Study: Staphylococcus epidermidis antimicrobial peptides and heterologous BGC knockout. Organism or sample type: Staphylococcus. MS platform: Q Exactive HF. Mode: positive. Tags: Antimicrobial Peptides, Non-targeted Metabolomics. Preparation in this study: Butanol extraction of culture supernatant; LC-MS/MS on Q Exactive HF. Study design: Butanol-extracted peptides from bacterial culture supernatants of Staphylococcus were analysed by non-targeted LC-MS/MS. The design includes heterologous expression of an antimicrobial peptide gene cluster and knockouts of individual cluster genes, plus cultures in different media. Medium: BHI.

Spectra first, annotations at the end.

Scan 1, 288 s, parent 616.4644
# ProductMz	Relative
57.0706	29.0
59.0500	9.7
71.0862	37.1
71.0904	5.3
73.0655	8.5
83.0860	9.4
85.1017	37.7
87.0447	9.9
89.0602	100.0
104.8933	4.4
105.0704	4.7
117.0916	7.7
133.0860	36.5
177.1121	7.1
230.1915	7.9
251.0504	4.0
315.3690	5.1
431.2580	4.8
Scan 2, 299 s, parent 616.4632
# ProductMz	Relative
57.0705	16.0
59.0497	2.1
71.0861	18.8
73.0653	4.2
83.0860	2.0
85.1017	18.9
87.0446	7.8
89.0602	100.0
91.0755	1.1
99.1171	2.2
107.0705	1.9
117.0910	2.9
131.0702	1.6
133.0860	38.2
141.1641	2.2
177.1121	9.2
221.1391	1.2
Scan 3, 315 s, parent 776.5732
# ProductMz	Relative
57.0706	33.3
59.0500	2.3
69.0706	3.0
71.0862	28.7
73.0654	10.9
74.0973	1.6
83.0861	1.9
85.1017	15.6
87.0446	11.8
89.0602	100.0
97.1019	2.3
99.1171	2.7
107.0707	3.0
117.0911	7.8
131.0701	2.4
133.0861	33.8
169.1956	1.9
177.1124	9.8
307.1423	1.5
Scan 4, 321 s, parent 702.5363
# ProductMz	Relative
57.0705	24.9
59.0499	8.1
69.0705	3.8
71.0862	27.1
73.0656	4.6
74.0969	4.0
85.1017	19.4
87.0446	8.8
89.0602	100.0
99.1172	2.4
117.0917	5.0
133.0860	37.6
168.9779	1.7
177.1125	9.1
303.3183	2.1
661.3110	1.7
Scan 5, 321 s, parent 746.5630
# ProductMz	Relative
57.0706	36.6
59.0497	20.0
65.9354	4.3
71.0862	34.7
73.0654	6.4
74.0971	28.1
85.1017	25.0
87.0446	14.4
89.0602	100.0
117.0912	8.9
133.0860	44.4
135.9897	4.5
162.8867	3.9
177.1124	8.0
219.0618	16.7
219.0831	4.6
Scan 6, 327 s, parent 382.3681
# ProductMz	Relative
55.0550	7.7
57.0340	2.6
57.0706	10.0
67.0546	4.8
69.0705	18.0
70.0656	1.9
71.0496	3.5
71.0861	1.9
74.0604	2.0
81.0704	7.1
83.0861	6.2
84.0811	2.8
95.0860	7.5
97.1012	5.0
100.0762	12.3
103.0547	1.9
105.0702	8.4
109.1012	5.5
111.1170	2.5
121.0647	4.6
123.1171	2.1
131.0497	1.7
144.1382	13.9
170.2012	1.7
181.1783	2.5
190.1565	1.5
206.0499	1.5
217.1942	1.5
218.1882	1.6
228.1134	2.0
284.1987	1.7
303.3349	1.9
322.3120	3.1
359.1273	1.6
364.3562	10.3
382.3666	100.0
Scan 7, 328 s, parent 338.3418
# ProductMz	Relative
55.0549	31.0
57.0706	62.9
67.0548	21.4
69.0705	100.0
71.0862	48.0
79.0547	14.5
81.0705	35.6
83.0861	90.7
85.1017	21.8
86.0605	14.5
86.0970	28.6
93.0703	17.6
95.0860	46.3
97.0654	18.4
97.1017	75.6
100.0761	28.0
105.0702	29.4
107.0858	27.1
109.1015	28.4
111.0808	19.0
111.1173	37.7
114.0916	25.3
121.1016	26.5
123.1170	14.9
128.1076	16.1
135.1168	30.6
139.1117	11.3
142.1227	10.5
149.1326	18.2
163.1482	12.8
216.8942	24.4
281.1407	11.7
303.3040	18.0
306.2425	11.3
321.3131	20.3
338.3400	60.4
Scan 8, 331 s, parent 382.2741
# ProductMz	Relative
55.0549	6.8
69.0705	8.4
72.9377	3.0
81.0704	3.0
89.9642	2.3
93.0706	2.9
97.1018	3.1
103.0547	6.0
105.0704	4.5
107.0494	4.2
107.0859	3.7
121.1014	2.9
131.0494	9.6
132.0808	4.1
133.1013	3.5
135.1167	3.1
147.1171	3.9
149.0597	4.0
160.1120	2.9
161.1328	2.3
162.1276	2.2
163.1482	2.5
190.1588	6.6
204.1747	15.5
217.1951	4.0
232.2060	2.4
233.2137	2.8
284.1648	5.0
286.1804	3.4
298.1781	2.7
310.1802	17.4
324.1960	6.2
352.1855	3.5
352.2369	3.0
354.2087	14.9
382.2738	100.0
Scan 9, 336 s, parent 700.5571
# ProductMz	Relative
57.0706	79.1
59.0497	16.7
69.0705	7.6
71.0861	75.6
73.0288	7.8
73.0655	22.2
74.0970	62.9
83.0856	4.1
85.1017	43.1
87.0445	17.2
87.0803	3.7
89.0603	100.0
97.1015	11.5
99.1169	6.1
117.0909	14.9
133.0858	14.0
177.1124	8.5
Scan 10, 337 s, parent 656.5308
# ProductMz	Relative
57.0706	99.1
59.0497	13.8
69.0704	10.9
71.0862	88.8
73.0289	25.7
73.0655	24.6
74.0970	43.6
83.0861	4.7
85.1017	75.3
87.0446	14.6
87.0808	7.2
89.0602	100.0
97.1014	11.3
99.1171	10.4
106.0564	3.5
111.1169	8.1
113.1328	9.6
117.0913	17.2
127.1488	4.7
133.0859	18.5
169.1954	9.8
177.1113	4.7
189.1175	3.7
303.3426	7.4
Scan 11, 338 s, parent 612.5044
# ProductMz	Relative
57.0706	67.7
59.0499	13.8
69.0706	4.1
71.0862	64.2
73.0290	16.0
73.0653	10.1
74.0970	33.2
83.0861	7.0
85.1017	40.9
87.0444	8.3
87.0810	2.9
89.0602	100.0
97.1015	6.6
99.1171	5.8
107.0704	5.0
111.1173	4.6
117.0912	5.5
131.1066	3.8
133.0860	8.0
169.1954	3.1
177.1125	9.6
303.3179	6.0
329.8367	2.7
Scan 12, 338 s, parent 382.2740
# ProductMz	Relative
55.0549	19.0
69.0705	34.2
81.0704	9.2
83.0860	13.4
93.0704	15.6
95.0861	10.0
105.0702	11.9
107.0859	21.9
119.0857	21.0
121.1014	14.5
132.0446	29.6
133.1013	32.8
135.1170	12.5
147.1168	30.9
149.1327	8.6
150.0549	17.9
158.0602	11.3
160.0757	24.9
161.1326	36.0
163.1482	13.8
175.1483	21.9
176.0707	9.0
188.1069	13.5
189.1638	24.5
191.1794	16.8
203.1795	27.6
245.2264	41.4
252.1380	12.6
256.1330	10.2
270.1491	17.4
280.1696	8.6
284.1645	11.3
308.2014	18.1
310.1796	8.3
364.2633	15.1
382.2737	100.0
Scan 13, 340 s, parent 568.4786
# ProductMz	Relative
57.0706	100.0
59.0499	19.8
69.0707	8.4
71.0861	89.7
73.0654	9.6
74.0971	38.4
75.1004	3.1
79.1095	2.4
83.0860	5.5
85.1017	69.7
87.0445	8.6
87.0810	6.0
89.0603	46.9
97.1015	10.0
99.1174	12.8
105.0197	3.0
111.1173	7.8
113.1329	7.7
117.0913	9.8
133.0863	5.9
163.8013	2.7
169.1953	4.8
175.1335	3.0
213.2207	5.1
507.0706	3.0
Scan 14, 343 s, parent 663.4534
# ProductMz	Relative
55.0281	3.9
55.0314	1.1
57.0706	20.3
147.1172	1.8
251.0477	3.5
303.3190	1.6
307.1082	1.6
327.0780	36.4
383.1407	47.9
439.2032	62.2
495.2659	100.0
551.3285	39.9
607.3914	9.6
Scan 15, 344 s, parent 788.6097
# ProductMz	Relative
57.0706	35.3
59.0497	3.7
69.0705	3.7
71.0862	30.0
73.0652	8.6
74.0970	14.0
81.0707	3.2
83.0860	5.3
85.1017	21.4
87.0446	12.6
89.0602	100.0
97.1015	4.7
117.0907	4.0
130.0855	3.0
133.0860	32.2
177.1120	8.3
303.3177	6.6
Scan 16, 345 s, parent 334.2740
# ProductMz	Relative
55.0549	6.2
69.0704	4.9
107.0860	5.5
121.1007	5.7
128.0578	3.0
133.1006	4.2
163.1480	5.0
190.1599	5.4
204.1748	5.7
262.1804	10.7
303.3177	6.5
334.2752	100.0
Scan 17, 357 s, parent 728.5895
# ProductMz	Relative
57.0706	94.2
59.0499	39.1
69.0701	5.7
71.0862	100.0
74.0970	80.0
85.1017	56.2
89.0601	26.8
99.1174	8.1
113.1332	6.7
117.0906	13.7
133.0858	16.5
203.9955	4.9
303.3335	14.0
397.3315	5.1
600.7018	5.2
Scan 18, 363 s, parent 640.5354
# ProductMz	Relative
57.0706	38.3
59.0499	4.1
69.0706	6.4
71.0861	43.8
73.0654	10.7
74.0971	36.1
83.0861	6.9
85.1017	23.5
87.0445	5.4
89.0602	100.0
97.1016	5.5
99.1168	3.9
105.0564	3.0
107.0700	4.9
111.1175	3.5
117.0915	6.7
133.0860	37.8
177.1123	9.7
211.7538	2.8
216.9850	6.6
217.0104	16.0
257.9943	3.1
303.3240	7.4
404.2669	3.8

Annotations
1 (616.4644): Level 3: related to the [M+NH4]+ ion of Polidocanol, CCCCCCCCCCCCOCCOCCOCCOCCOCCOCCOCCOCCOCCO, with +O (+15.9949 Da). So [M+NH4]+ of C30H62O11. Probably an extra oxygen (hydroxylated or oxidized form); the site is not known. The formula is firmer than the structure.
Annotated peaks: 177.1121 C8H17O4+; 133.0860 C6H13O3+; 117.0916 C6H13O2+; 89.0602 C4H9O2+; 87.0447 C4H7O2+; 85.1017 C6H13+; 83.0860 C6H11+; 73.0655 C4H9O+; 71.0862 C5H11+; 59.0500 C3H7O+; 57.0706 C4H9+
2 (616.4632): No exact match. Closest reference: Polidocanol, CCCCCCCCCCCCOCCOCCOCCOCCOCCOCCOCCOCCOCCO ([M+NH4]+ 600.4681), shifted by +15.9949 (+O). So [M+NH4]+ of C30H62O11. Probably an extra oxygen (hydroxylated or oxidized form); the site is not known. The scaffold is a hypothesis.
Annotated peaks: 221.1391 C10H21O5+; 177.1121 C8H17O4+; 133.0860 C6H13O3+; 131.0702 C6H11O3+; 117.0910 C6H13O2+; 107.0705 C4H11O3+; 99.1171 C7H15+; 91.0755 C4H11O2+; 89.0602 C4H9O2+; 87.0446 C4H7O2+; 85.1017 C6H13+; 83.0860 C6H11+; 73.0653 C4H9O+; 71.0861 C5H11+; 59.0497 C3H7O+; 57.0705 C4H9+
3 (776.5732): C38H82NO14+; most likely C38H78O14 as [M+NH4]+. No structure assigned.
Annotated peaks: 177.1124 C8H17O4+; 133.0861 C6H13O3+; 117.0911 C6H13O2+; 89.0602 C4H9O2+; 87.0446 C4H7O2+; 85.1017 C6H13+; 73.0654 C4H9O+; 71.0862 C5H11+; 57.0706 C4H9+
Ranked candidates for C38H78O14 [M+NH4]+: CCCCCCCCCCCCOCCOCCOCCOCCOCCOCCOCCOCCOCCOCCOCCOCCOCCO (0.47); something else (0.53)
4 (702.5363): C35H76NO12+; most likely C35H72O12 as [M+NH4]+. No structure assigned.
Annotated peaks: 177.1125 C8H17O4+; 133.0860 C6H13O3+; 117.0917 C6H13O2+; 89.0602 C4H9O2+; 87.0446 C4H7O2+; 85.1017 C6H13+; 73.0656 C4H9O+; 71.0862 C5H11+; 59.0499 C3H7O+; 57.0705 C4H9+
Ranked candidates for C35H72O12 [M+NH4]+: CCCCCCCCCCCCCOCCOCCOCCOCCOCCOCCOCCOCCOCCOCCOCCO (0.30); CC(C)CCCCCCCCCCOCCOCCOCCOCCOCCOCCOCCOCCOCCOCCOCCO (0.08); something else (0.62)
5 (746.5630): Ion formula C37H80NO13+; adduct and structure open.
Annotated peaks: 177.1124 C8H17O4+; 133.0860 C6H13O3+; 117.0912 C6H13O2+; 89.0602 C4H9O2+; 87.0446 C4H7O2+; 85.1017 C6H13+; 73.0654 C4H9O+; 71.0862 C5H11+; 59.0497 C3H7O+; 57.0706 C4H9+
6 (382.3681): Unassigned.
7 (338.3418): FA 22:1 amide, C22H43NO, [M+H]+ (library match).
Annotated peaks: 338.3400 C22H44NO+ (precursor); 163.1482 C12H19+; 149.1326 C11H17+; 142.1227 C8H16NO+; 139.1117 C9H15O+; 135.1168 C10H15+; 128.1076 C7H14NO+; 123.1170 C9H15+; 121.1016 C9H13+; 114.0916 C6H12NO+; 111.1173 C8H15+; 111.0808 C7H11O+; 109.1015 C8H13+; 107.0858 C8H11+; 100.0761 C5H10NO+; 97.1017 C7H13+; 97.0654 C6H9O+; 95.0860 C7H11+; 93.0703 C7H9+; 86.0605 C4H8NO+; 85.1017 C6H13+; 83.0861 C6H11+; 81.0705 C6H9+; 79.0547 C6H7+; 71.0862 C5H11+; 69.0705 C5H9+; 67.0548 C5H7+; 57.0706 C4H9+; 55.0549 C4H7+
8 (382.2741): Ion formula C25H36NO2+; adduct and structure open.
Annotated peaks: 382.2738 C25H36NO2+ (precursor); 324.1960 C21H26NO2+ (loss of C4H10); 310.1802 C20H24NO2+ (loss of C5H12); 286.1804 C18H24NO2+ (loss of C7H12); 284.1648 C18H22NO2+ (loss of C7H14); 233.2137 C16H27N+•; 232.2060 C16H26N+; 217.1951 C16H25+; 204.1747 C14H22N+; 190.1588 C13H20N+; 163.1482 C12H19+; 162.1276 C11H16N+; 161.1328 C12H17+; 160.1120 C11H14N+; 149.0597 C9H9O2+; 147.1171 C11H15+; 135.1167 C10H15+; 133.1013 C10H13+; 132.0808 C9H10N+; 131.0494 C9H7O+; 121.1014 C9H13+; 107.0859 C8H11+; 107.0494 C7H7O+; 105.0704 C8H9+; 103.0547 C8H7+; 97.1018 C7H13+; 93.0706 C7H9+; 81.0704 C6H9+; 69.0705 C5H9+; 55.0549 C4H7+
9 (700.5571): Ion formula C36H78NO11+; adduct and structure open.
Annotated peaks: 177.1124 C8H17O4+; 133.0858 C6H13O3+; 117.0909 C6H13O2+; 99.1169 C7H15+; 97.1015 C7H13+; 89.0603 C4H9O2+; 87.0445 C4H7O2+; 85.1017 C6H13+; 83.0856 C6H11+; 73.0655 C4H9O+; 73.0288 C3H5O2+; 71.0861 C5H11+; 69.0705 C5H9+; 59.0497 C3H7O+; 57.0706 C4H9+
10 (656.5308): Ion formula C34H74NO10+; adduct and structure open.
Annotated peaks: 169.1954 C12H25+; 127.1488 C9H19+; 117.0913 C6H13O2+; 113.1328 C8H17+; 111.1169 C8H15+; 99.1171 C7H15+; 97.1014 C7H13+; 87.0808 C5H11O+; 87.0446 C4H7O2+; 85.1017 C6H13+; 83.0861 C6H11+; 73.0655 C4H9O+; 73.0289 C3H5O2+; 71.0862 C5H11+; 69.0704 C5H9+; 59.0497 C3H7O+; 57.0706 C4H9+
11 (612.5044): Ion formula C32H70NO9+; adduct and structure open.
Annotated peaks: 117.0912 C6H13O2+; 111.1173 C8H15+; 107.0704 C4H11O3+; 99.1171 C7H15+; 97.1015 C7H13+; 87.0444 C4H7O2+; 85.1017 C6H13+; 83.0861 C6H11+; 73.0653 C4H9O+; 73.0290 C3H5O2+; 71.0862 C5H11+; 69.0706 C5H9+; 59.0499 C3H7O+; 57.0706 C4H9+
12 (382.2740): Ion formula probably C25H36NO2+.
Annotated peaks: 382.2737 C25H36NO2+ (precursor); 308.2014 C21H26NO+ (loss of C4H10O); 284.1645 C18H22NO2+ (loss of C7H14); 280.1696 C19H22NO+; 270.1491 C17H20NO2+; 256.1330 C16H18NO2+; 245.2264 C18H29+; 203.1795 C15H23+; 191.1794 C14H23+; 189.1638 C14H21+; 188.1069 C12H14NO+; 176.0707 C10H10NO2+; 175.1483 C13H19+; 163.1482 C12H19+; 161.1326 C12H17+; 160.0757 C10H10NO+; 158.0602 C10H8NO+; 150.0549 C8H8NO2+; 149.1327 C11H17+; 147.1168 C11H15+; 135.1170 C10H15+; 133.1013 C10H13+; 132.0446 C8H6NO+; 121.1014 C9H13+; 119.0857 C9H11+; 107.0859 C8H11+; 105.0702 C8H9+; 95.0861 C7H11+; 93.0704 C7H9+; 83.0860 C6H11+; 81.0704 C6H9+; 69.0705 C5H9+; 55.0549 C4H7+
13 (568.4786): Ion formula C30H66NO8+; adduct and structure open. Likely class: Organooxygen compounds.
Annotated peaks: 169.1953 C12H25+; 117.0913 C6H13O2+; 113.1329 C8H17+; 111.1173 C8H15+; 99.1174 C7H15+; 97.1015 C7H13+; 87.0810 C5H11O+; 87.0445 C4H7O2+; 85.1017 C6H13+; 83.0860 C6H11+; 73.0654 C4H9O+; 71.0861 C5H11+; 69.0707 C5H9+; 59.0499 C3H7O+; 57.0706 C4H9+
14 (663.4534): Unknown.
15 (788.6097): C40H86NO13+; most likely C40H82O13 as [M+NH4]+. No structure assigned. Likely class: Organooxygen compounds.
Annotated peaks: 177.1120 C8H17O4+; 133.0860 C6H13O3+; 97.1015 C7H13+; 89.0602 C4H9O2+; 87.0446 C4H7O2+; 85.1017 C6H13+; 83.0860 C6H11+; 73.0652 C4H9O+; 71.0862 C5H11+; 57.0706 C4H9+
Ranked candidates for C40H82O13 [M+NH4]+: CCCCCCCCCCCCCCCCOCCOCCOCCOCCOCCOCCOCCOCCOCCOCCOCCOCCO (0.30); something else (0.70)
16 (334.2740): Ion formula C21H36NO2+; adduct and structure open.
Annotated peaks: 334.2752 C21H36NO2+ (precursor); 262.1804 C16H24NO2+ (loss of C5H12); 204.1748 C14H22N+; 190.1599 C13H20N+; 163.1480 C12H19+; 133.1006 C10H13+; 121.1007 C9H13+; 107.0860 C8H11+; 69.0704 C5H9+; 55.0549 C4H7+
17 (728.5895): Ion formula C38H82NO11+; adduct and structure open.
Annotated peaks: 397.3315 C24H45O4+; 117.0906 C6H13O2+; 113.1332 C8H17+; 99.1174 C7H15+; 85.1017 C6H13+; 71.0862 C5H11+; 69.0701 C5H9+; 59.0499 C3H7O+; 57.0706 C4H9+
18 (640.5354): Ion formula C34H74NO9+; adduct and structure open.
Annotated peaks: 117.0915 C6H13O2+; 107.0700 C4H11O3+; 97.1016 C7H13+; 87.0445 C4H7O2+; 85.1017 C6H13+; 83.0861 C6H11+; 73.0654 C4H9O+; 71.0861 C5H11+; 69.0706 C5H9+; 59.0499 C3H7O+; 57.0706 C4H9+
